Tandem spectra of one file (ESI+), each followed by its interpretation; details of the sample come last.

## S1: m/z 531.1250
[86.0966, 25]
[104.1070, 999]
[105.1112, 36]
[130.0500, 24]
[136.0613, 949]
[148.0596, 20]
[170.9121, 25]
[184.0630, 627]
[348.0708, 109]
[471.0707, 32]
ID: No annotation. RT = 2.0 min

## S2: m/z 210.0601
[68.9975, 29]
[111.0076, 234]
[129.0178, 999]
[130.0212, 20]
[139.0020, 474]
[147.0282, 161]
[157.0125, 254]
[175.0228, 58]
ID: Citric acid, C6H8O7, [M+NH4]+, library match (level 2). SMILES O=C(O)CC(O)(CC(=O)O)C(=O)O. (Organic acids and derivatives / Carboxylic acids and derivatives). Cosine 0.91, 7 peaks. RT = 2.2 min.
Annotated peaks: m/z 68.9975 C3HO2+ | m/z 111.0076 C5H3O3+ | m/z 129.0178 C5H5O4+ | m/z 147.0282 C5H7O5+ | m/z 157.0125 C6H5O5+ | m/z 175.0228 C6H7O6+

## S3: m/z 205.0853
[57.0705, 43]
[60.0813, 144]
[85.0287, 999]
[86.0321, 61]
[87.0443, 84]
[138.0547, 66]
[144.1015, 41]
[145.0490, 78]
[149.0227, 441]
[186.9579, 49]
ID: Ion formula C12H13O3+; adduct and structure open. RT = 2.2 min.
Ranked candidates for C12H14O4 [M+H-H2O]+: 27% Monobutyl phthalate, CCCCOC(=O)c1ccccc1C(=O)O | 6% Diethyl phthalate, CCOC(=O)c1ccccc1C(=O)OCC | 67% not listed
Annotated peaks: m/z 57.0705 C4H9+ | m/z 85.0287 C4H5O2+ | m/z 87.0443 C4H7O2+ | m/z 149.0227 C8H5O3+

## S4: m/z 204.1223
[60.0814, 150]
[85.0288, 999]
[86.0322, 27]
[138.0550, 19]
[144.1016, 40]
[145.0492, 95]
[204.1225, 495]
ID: Level 2: Acetylcarnitine | C9H18NO4 | [M]+ | CC(=O)OC(CC(=O)O)C[N+](C)(C)C. Class: Fatty Acyls. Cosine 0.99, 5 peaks. RT = 1.7 min.
Annotated peaks: m/z 60.0814 C3H10N+ protonated trimethylamine | m/z 85.0288 C4H5O2+ acylcarnitine marker | m/z 144.1016 C7H14NO2+ | m/z 145.0492 C6H9O4+ from *CC(CC(=O)O)OC(C)=O | m/z 204.1225 C9H18NO4+ (precursor)

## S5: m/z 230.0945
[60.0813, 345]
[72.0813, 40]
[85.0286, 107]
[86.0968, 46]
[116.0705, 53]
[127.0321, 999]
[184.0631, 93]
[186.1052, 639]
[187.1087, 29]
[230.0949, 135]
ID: [M+H]+, C9H15N3O2S, C[N+](C)(C)C(Cc1c[nH]c(=S)[nH]1)C(=O)[O-], Ergothioneine [level 2]. Compound class: Organic acids and derivatives > Carboxylic acids and derivatives. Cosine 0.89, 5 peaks. RT = 1.7 min.
Annotated peaks: m/z 60.0813 C3H10N+ protonated trimethylamine | m/z 127.0321 C5H7N2S+ | m/z 186.1052 C8H16N3S+ | m/z 230.0949 C9H16N3O2S+ (precursor)

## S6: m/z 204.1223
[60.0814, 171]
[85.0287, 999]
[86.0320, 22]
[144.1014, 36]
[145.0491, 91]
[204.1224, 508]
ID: [M]+ of Acetylcarnitine (C9H18NO4); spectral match. CC(=O)OC(CC(=O)O)C[N+](C)(C)C Lipid shorthand: CAR 2:0. (Lipids and lipid-like molecules / Fatty Acyls). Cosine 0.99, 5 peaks. RT = 1.4 min.
Annotated peaks: m/z 60.0814 C3H10N+ protonated trimethylamine | m/z 85.0287 C4H5O2+ acylcarnitine marker | m/z 144.1014 C7H14NO2+ | m/z 145.0491 C6H9O4+ from *CC(CC(=O)O)OC(C)=O | m/z 204.1224 C9H18NO4+ (precursor)

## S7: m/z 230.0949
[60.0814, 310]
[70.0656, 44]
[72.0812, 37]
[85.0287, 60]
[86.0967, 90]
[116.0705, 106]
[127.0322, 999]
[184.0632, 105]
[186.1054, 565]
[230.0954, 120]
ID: Ion formula C9H16N3O2S+; adduct and structure open. Class: Carboxylic acids and derivatives. RT = 2.0 min.
Annotated peaks: m/z 60.0814 C3H10N+ | m/z 70.0656 C4H8N+ | m/z 85.0287 C4H5O2+ | m/z 86.0967 C5H12N+ | m/z 116.0705 C5H10NO2+ | m/z 127.0322 C5H7N2S+ | m/z 186.1054 C8H16N3S+ | m/z 230.0954 C9H16N3O2S+ (precursor)

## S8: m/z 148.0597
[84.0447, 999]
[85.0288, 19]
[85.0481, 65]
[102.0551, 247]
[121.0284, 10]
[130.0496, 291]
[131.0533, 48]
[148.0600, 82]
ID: glutamic acid, C5H9NO4, [M+H]+, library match (level 2). SMILES NC(CCC(=O)O)C(=O)O. Belongs to Organic acids and derivatives > Carboxylic acids and derivatives. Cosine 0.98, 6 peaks. RT = 2.0 min.
Annotated peaks: m/z 84.0447 C4H6NO+ | m/z 85.0288 C4H5O2+ | m/z 102.0551 C4H8NO2+ | m/z 130.0496 C5H8NO3+ | m/z 148.0600 C5H10NO4+ (precursor)

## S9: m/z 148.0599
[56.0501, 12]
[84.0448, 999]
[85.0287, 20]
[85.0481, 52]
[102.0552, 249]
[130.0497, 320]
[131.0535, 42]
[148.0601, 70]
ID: Level 2: glutamic acid | C5H9NO4 | [M+H]+ | C(CC(=O)O)C(N)C(=O)O. Belongs to Organic acids and derivatives > Carboxylic acids and derivatives. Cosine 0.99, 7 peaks. RT = 1.8 min.
Annotated peaks: m/z 56.0501 C3H6N+ | m/z 84.0448 C4H6NO+ | m/z 85.0287 C4H5O2+ | m/z 102.0552 C4H8NO2+ | m/z 130.0497 C5H8NO3+ | m/z 148.0601 C5H10NO4+ (precursor)

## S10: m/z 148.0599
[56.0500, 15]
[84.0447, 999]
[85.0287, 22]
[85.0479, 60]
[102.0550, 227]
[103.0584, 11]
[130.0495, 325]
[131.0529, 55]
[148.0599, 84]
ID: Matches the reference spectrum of glutamic acid. Formula C5H9NO4, ion [M+H]+, structure NC(CCC(=O)O)C(=O)O. Compound class: Organic acids and derivatives > Carboxylic acids and derivatives. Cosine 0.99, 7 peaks. RT = 1.4 min.
Annotated peaks: m/z 56.0500 C3H6N+ | m/z 84.0447 C4H6NO+ | m/z 85.0287 C4H5O2+ | m/z 102.0550 C4H8NO2+ | m/z 130.0495 C5H8NO3+ | m/z 148.0599 C5H10NO4+ (precursor)

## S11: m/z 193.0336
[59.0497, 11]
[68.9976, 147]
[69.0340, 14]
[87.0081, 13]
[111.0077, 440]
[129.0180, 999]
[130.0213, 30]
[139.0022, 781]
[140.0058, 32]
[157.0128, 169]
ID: [M+H]+ of Citric acid (C6H8O7); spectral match. O=C(O)CC(O)(CC(=O)O)C(=O)O. (Carboxylic acids and derivatives). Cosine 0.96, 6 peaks. RT = 2.1 min.
Annotated peaks: m/z 68.9976 C3HO2+ | m/z 87.0081 C3H3O3+ | m/z 111.0077 C5H3O3+ | m/z 129.0180 C5H5O4+ | m/z 157.0128 C6H5O5+

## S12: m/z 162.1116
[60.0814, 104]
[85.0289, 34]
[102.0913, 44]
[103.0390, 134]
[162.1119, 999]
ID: Ion formula C7H16NO3+; adduct and structure open. RT = 1.4 min.
Annotated peaks: m/z 60.0814 C3H10N+ | m/z 85.0289 C4H5O2+ | m/z 102.0913 C5H12NO+ | m/z 103.0390 C4H7O3+ | m/z 162.1119 C7H16NO3+ (precursor)

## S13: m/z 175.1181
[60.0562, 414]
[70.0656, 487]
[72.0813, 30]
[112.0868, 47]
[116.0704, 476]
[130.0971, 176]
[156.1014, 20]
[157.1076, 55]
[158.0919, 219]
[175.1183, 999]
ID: Putatively Arginine (C6H14N4O2, [M+H]+): N=C(N)NCCCC(N)C(=O)O. Compound class: Organic acids and derivatives / Carboxylic acids and derivatives. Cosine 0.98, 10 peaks. RT = 1.3 min.
Annotated peaks: m/z 70.0656 C4H8N+ | m/z 72.0813 C4H10N+ | m/z 112.0868 C5H10N3+ | m/z 116.0704 C5H10NO2+ from *CCCC(N)C(=O)O | m/z 130.0971 C5H12N3O+ | m/z 157.1076 C6H13N4O+ | m/z 158.0919 C6H12N3O2+ | m/z 175.1183 C6H15N4O2+ (precursor)

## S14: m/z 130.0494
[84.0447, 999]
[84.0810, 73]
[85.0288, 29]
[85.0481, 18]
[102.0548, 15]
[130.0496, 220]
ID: Ion formula C5H8NO3+; adduct and structure open. Class: Carboxylic acids and derivatives. RT = 1.7 min.
Ranked candidates: 28% Pyroglutamic acid, O=C1CCC(C(=O)O)N1 as [M+H]+ | 13% glutamic acid, NC(CCC(=O)O)C(=O)O as [M+H-H2O]+ | 3% 4-hydroxy-2,3-dihydro-1H-pyrrole-2-carboxylic acid, O=C(O)C1CC(O)=CN1 as [M+H]+ | 56% not listed
Annotated peaks: m/z 84.0447 C4H6NO+ | m/z 130.0496 C5H8NO3+ (precursor)

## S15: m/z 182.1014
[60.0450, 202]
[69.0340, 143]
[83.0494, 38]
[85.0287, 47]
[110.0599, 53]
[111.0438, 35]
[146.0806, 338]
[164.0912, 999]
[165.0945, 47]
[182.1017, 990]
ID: Ion formula C6H16NO5+; adduct and structure open. Class: Organooxygen compounds. RT = 1.4 min.
Annotated peaks: m/z 60.0450 C2H6NO+ | m/z 69.0340 C4H5O+ | m/z 85.0287 C4H5O2+ | m/z 110.0599 C6H8NO+ | m/z 146.0806 C6H12NO3+ | m/z 164.0912 C6H14NO4+ | m/z 182.1017 C6H16NO5+ (precursor)

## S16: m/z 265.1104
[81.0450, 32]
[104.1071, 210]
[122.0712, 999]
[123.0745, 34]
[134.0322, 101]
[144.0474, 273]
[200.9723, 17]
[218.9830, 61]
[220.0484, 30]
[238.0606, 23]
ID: Ion formula C12H17N4OS+; adduct and structure open. Class: Diazines. RT = 1.3 min.
Annotated peaks: m/z 122.0712 C6H8N3+ | m/z 144.0474 C6H10NOS+

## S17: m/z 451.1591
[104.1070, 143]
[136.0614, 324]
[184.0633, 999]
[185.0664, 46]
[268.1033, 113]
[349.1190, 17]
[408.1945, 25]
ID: Not annotated. RT = 1.7 min

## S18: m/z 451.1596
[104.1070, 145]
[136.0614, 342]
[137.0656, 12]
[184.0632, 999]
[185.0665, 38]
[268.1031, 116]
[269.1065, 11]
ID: Not annotated. RT = 1.5 min

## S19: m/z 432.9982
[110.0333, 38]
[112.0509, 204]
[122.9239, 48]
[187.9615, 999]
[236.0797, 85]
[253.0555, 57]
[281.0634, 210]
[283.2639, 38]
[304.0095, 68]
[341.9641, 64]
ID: Unknown. RT = 1.3 min

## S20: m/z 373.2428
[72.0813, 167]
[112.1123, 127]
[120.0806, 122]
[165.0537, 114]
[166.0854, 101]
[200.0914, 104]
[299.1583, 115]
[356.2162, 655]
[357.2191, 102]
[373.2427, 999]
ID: Likely formula C17H32N4O5 ([M+H]+, ion C17H33N4O5+). Class: Carboxylic acids and derivatives. RT = 2.1 min.
Ranked candidates for C17H32N4O5 [M+H]+: 23% Kojistatin A, CCC(C)C(NC(=O)C1OC1C(=O)O)C(=O)NCCCCNCCCN | 6% CC(C)CC(NC(=O)C1OC1C(=O)O)C(=O)N(CCCN)CCCCN | 3% CC(C)CC(NC(=O)C1OC1C(=O)O)C(=O)NCCCCNCCCN (in silico) | 68% not listed
Annotated peaks: m/z 72.0813 C4H10N+ | m/z 112.1123 C7H14N+ | m/z 120.0806 C8H10N+ | m/z 165.0537 C9H9O3+ | m/z 166.0854 C9H12NO2+ | m/z 200.0914 C9H14NO4+ | m/z 356.2162 C17H30N3O5+ | m/z 373.2427 C17H33N4O5+ (precursor)

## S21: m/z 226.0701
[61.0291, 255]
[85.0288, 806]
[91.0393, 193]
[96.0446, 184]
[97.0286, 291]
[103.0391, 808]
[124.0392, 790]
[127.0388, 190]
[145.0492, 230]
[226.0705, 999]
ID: Ion formula C10H12NO5+; adduct and structure open. RT = 1.8 min.
Annotated peaks: m/z 61.0291 C2H5O2+ | m/z 85.0288 C4H5O2+ | m/z 91.0393 C3H7O3+ | m/z 96.0446 C5H6NO+ | m/z 97.0286 C5H5O2+ | m/z 103.0391 C4H7O3+ | m/z 124.0392 C6H6NO2+ | m/z 127.0388 C6H7O3+ | m/z 145.0492 C6H9O4+ | m/z 226.0705 C10H12NO5+ (precursor)

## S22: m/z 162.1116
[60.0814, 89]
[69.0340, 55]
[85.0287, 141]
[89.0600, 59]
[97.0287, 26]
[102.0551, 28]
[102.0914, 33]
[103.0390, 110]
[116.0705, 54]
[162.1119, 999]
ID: Ion formula C7H16NO3+; adduct and structure open. RT = 1.9 min.
Annotated peaks: m/z 60.0814 C3H10N+ | m/z 69.0340 C4H5O+ | m/z 85.0287 C4H5O2+ | m/z 89.0600 C4H9O2+ | m/z 102.0551 C4H8NO2+ | m/z 102.0914 C5H12NO+ | m/z 103.0390 C4H7O3+ | m/z 116.0705 C5H10NO2+ | m/z 162.1119 C7H16NO3+ (precursor)

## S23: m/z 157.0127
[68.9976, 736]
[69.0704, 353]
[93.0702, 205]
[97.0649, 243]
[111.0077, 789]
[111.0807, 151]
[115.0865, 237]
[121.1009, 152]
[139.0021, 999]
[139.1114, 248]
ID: Ion formula C6H5O5+; adduct and structure open. Possibly formed in the source. RT = 2.0 min.
Annotated peaks: m/z 68.9976 C3HO2+ | m/z 111.0077 C5H3O3+

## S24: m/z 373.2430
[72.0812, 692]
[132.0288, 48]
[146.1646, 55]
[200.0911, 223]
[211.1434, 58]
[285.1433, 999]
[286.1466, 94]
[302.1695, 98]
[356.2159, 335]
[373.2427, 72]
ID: Likely formula C17H32N4O5 ([M+H]+, ion C17H33N4O5+). Class: Carboxylic acids and derivatives. RT = 1.4 min.
Ranked candidates for C17H32N4O5 [M+H]+: 19% Kojistatin A, CCC(C)C(NC(=O)C1OC1C(=O)O)C(=O)NCCCCNCCCN | 10% CC(C)CC(NC(=O)C1OC1C(=O)O)C(=O)N(CCCN)CCCCN | 6% CCC(C)C(NC(=O)C1OC1C(=O)O)C(=O)NCCCNCCCCN (in silico) | 65% not listed
Annotated peaks: m/z 72.0812 C4H10N+ | m/z 132.0288 C4H6NO4+ | m/z 146.1646 C7H20N3+ | m/z 200.0911 C9H14NO4+ | m/z 211.1434 C11H19N2O2+ | m/z 285.1433 C13H21N2O5+ | m/z 302.1695 C13H24N3O5+ | m/z 373.2427 C17H33N4O5+ (precursor)

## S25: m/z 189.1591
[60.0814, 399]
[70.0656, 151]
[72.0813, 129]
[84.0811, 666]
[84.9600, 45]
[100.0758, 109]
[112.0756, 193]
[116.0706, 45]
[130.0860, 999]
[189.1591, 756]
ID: [M+H]+ of C9H20N2O2. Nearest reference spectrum Nepsilon,nepsilon,nepsilon-trimethyllysine, C[N+](C)(C)CCCCC(N)C(=O)[O-]; the fit is partial, so an isomer is as likely. Belongs to Organic acids and derivatives / Carboxylic acids and derivatives. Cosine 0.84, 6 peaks. RT = 1.3 min.
Annotated peaks: m/z 60.0814 C3H10N+ | m/z 84.0811 C5H10N+ | m/z 130.0860 C6H12NO2+ | m/z 189.1591 C9H21N2O2+ (precursor)

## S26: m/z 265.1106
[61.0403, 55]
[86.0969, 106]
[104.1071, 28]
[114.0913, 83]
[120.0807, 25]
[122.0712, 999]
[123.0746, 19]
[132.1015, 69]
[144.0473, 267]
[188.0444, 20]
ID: Ion formula C12H17N4OS+; adduct and structure open. Class: Diazines. RT = 1.8 min.
Annotated peaks: m/z 86.0969 C5H12N+ | m/z 114.0913 C6H12NO+ | m/z 122.0712 C6H8N3+ | m/z 144.0473 C6H10NOS+

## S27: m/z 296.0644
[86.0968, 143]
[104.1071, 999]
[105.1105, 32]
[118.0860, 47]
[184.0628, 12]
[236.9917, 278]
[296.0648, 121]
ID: Best structure, with high confidence: Glycero-3-phosphocholine, C[N+](C)(C)CCOP(=O)([O-])OCC(O)CO (C8H20NO6P, [M+K]+). Class: Glycerophospholipids. RT = 1.5 min.
Ranked candidates for C8H20NO6P [M+K]+: 95% Glycero-3-phosphocholine, C[N+](C)(C)CCOP(=O)([O-])OCC(O)CO | 5% not listed
Annotated peaks: m/z 86.0968 C5H12N+ | m/z 104.1071 C5H14NO+ choline | m/z 118.0860 C5H12NO2+ | m/z 236.9917 C5H11KO6P+ from *CCOP(=O)([O-])OCC(O)CO | m/z 296.0648 C8H20KNO6P+ (precursor)

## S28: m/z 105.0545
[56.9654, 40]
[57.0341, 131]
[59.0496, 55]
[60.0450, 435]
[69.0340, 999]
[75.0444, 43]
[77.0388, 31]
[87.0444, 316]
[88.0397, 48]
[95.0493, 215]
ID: Likely formula C4H8O3 ([M+H]+, ion C4H9O3+). RT = 2.0 min.
Annotated peaks: m/z 57.0341 C3H5O+ | m/z 59.0496 C3H7O+ | m/z 69.0340 C4H5O+ | m/z 75.0444 C3H7O2+ | m/z 87.0444 C4H7O2+

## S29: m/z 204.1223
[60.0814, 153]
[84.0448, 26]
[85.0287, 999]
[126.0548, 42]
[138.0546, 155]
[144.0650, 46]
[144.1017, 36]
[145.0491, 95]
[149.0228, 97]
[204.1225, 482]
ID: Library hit: Acetylcarnitine; C9H18NO4; [M]+; C(CC(=O)O)(C[N+](C)(C)C)OC(C)=O. Belongs to Lipids and lipid-like molecules > Fatty Acyls. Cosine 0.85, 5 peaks. RT = 2.0 min.
Annotated peaks: m/z 60.0814 C3H10N+ protonated trimethylamine | m/z 85.0287 C4H5O2+ acylcarnitine marker | m/z 144.1017 C7H14NO2+ | m/z 145.0491 C6H9O4+ from *CC(CC(=O)O)OC(C)=O | m/z 204.1225 C9H18NO4+ (precursor)

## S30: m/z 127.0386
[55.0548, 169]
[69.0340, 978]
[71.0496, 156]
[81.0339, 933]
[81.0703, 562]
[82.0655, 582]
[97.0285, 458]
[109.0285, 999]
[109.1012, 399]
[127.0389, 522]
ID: Ion formula C6H7O3+; adduct and structure open. Possibly formed in the source. RT = 2.0 min.
Annotated peaks: m/z 55.0548 C4H7+ | m/z 69.0340 C4H5O+ | m/z 71.0496 C4H7O+ | m/z 81.0339 C5H5O+ | m/z 97.0285 C5H5O2+ | m/z 109.0285 C6H5O2+ | m/z 127.0389 C6H7O3+ (precursor)

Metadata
The study covers: Bacteria, Fungi
Acquired on: Q Exactive Plus
Study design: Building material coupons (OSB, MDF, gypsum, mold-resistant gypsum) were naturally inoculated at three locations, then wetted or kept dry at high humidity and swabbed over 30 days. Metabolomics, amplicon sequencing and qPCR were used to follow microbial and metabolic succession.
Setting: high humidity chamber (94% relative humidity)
Material: building material coupon swab
Data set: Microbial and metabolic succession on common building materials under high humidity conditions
